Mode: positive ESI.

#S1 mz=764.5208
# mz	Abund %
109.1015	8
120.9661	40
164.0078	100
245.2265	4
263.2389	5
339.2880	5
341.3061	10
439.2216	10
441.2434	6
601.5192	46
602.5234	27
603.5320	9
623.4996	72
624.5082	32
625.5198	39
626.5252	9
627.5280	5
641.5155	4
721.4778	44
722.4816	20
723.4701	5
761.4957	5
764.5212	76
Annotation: C41H76NNaO8P+; most likely C41H76NO8P as [M+Na]+. No structure assigned. Class: Glycerophospholipids. (p = 0.94). Retention time: 10.0 min.
Fragment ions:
- 764.5212: C41H76NNaO8P+ (precursor)
- 721.4778: C39H71NaO8P+ loss of C2H5N
- 624.5082: C35H72NNaO4P+ loss of C6H4O4
- 623.4996: C39H68NaO4+ loss of C2H8NO4P
- 439.2216: C21H37NaO6P+
- 341.3061: C21H41O3+
- 245.2265: C18H29+
- 164.0078: C2H8NNaO4P+
- 109.1015: C8H13+

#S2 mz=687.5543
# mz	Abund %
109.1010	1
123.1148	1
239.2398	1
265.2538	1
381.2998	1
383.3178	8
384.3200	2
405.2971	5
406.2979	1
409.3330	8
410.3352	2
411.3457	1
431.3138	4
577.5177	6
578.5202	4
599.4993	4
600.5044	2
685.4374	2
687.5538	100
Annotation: C41H76NaO6+; most likely C41H76O6 as [M+Na]+. No structure assigned. Class: Glycerolipids. (p = 0.99). Retention time: 12.4 min.
Fragment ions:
- 687.5538: C41H76NaO6+ (precursor)
- 599.4993: C37H68NaO4+ loss of C4H8O2
- 431.3138: C25H44NaO4+
- 409.3330: C25H45O4+
- 405.2971: C23H42NaO4+
- 381.2998: C23H41O4+
- 265.2538: C18H33O+
- 109.1010: C8H13+

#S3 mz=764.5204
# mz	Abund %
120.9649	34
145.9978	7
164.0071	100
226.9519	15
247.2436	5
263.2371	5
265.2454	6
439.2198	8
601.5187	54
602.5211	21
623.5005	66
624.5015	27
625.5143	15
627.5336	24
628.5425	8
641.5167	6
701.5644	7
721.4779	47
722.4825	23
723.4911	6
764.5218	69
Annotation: C41H76NNaO8P+; most likely C41H76NO8P as [M+Na]+. No structure assigned. Class: Glycerophospholipids. (p = 0.92). Retention time: 13.1 min.
Fragment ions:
- 764.5218: C41H76NNaO8P+ (precursor)
- 723.4911: C39H73NaO8P+ loss of C2H3N
- 721.4779: C39H71NaO8P+ loss of C2H5N
- 627.5336: C39H72NaO4+ loss of C2H4NO4P
- 623.5005: C39H68NaO4+ loss of C2H8NO4P
- 263.2371: C18H31O+
- 164.0071: C6H5NaO4+•
- 145.9978: C2H6NNaO3P+

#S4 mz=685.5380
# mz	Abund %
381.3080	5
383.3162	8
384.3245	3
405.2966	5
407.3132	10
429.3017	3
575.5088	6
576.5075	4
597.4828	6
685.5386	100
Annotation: Best ion formula, uncertain: C41H74NaO6+. Retention time: 10.7 min.
Fragment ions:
- 685.5386: C41H74NaO6+ (precursor)
- 597.4828: C37H66NaO4+ loss of C4H8O2
- 407.3132: C23H44NaO4+
- 405.2966: C23H42NaO4+
- 383.3162: C23H43O4+

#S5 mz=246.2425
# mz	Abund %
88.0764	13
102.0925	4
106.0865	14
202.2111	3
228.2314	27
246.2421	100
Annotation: Composition C14H32NO2+; not identified further. (p = 1.00). Retention time: 5.0 min.
Fragment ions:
- 246.2421: C14H32NO2+ (precursor)
- 228.2314: C14H30NO+ loss of H2O

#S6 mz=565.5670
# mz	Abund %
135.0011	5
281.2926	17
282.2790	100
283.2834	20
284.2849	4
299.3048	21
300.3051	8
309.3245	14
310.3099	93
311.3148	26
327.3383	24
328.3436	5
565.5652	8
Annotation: C36H73N2O2+; most likely C36H72N2O2 as [M+H]+. No structure assigned. Class: Fatty Acyls. (p = 0.99). Retention time: 13.1 min.
Fragment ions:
- 565.5652: C36H73N2O2+ (precursor)
- 327.3383: C20H43N2O+
- 310.3099: C20H40NO+
- 299.3048: C18H39N2O+
- 282.2790: C18H36NO+
Chance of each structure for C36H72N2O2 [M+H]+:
- N-[2-(hexadecanoylamino)ethyl]octadecanamide, CCCCCCCCCCCCCCCCCC(=O)NCCNC(=O)CCCCCCCCCCCCCCC, p=0.59
- not listed, p=0.41

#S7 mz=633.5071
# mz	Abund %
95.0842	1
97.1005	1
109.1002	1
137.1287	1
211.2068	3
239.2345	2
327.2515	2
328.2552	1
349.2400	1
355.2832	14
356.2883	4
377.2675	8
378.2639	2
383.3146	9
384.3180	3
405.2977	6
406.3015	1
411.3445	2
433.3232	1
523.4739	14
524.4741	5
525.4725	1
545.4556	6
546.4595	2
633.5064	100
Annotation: C37H70NaO6+; most likely C37H70O6 as [M+Na]+. No structure assigned. Class: Glycerolipids. (p = 1.00). Retention time: 10.4 min.
Fragment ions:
- 633.5064: C37H70NaO6+ (precursor)
- 523.4739: C33H63O4+ loss of C4H7NaO2
- 411.3445: C23H48NaO4+
- 405.2977: C23H42NaO4+
- 377.2675: C21H38NaO4+
- 97.1005: C7H13+

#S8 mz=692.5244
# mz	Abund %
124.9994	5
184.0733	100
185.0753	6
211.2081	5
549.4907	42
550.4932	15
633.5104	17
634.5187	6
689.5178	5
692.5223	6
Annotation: Lipid: PC 29:0 (C37H74NO8P, [M+H]+). Retention time: 9.9 min.
Fragment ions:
- 692.5223: C37H75NO8P+ (precursor)
- 634.5187: C35H73NO6P+ loss of C2H2O2
- 184.0733: C5H15NO4P+
- 124.9994: C2H6O4P+

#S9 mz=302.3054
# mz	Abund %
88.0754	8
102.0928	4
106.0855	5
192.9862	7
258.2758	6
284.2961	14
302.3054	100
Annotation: Composition C18H40NO2+; not identified further. (p = 1.00). Retention time: 6.4 min.
Fragment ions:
- 302.3054: C18H40NO2+ (precursor)
- 284.2961: C18H38NO+ loss of H2O
- 106.0855: C4H12NO2+ loss of C14H28
- 88.0754: C4H10NO+

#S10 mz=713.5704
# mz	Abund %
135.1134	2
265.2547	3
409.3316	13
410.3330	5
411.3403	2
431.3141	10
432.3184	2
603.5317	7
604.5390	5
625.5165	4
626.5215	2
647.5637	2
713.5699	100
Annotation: C43H78NaO6+; most likely C43H78O6 as [M+Na]+. No structure assigned. (p = 0.98). Retention time: 12.5 min.
Fragment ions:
- 713.5699: C43H78NaO6+ (precursor)
- 647.5637: C41H75O5+ loss of C2H3NaO
- 603.5317: C37H72NaO4+ loss of C6H6O2
- 409.3316: C25H45O4+

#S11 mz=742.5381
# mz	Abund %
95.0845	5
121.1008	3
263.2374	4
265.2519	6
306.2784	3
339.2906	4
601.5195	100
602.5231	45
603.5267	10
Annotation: Fragments are those of a phosphatidylethanolamine. Mass fits PE 36:3, C41H76NO8P, as [M+H]+. Retention time: 9.9 min.
Fragment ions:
- 601.5195: C39H69O4+ loss of C2H8NO4P
- 339.2906: C21H39O3+
- 265.2519: C18H33O+

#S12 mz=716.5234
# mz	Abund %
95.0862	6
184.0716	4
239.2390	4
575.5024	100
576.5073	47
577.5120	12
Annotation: [M+H]+ of PE 34:2, C39H74NO8P (rule-based lipid annotation). Retention time: 9.7 min.
Fragment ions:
- 575.5024: C37H67O4+ loss of C2H8NO4P
- 95.0862: C7H11+

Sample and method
Acquired on: maXis
Sample metadata: method: C18 reverse phase, positive ESI, maXis Impact; run type: blank
Dataset: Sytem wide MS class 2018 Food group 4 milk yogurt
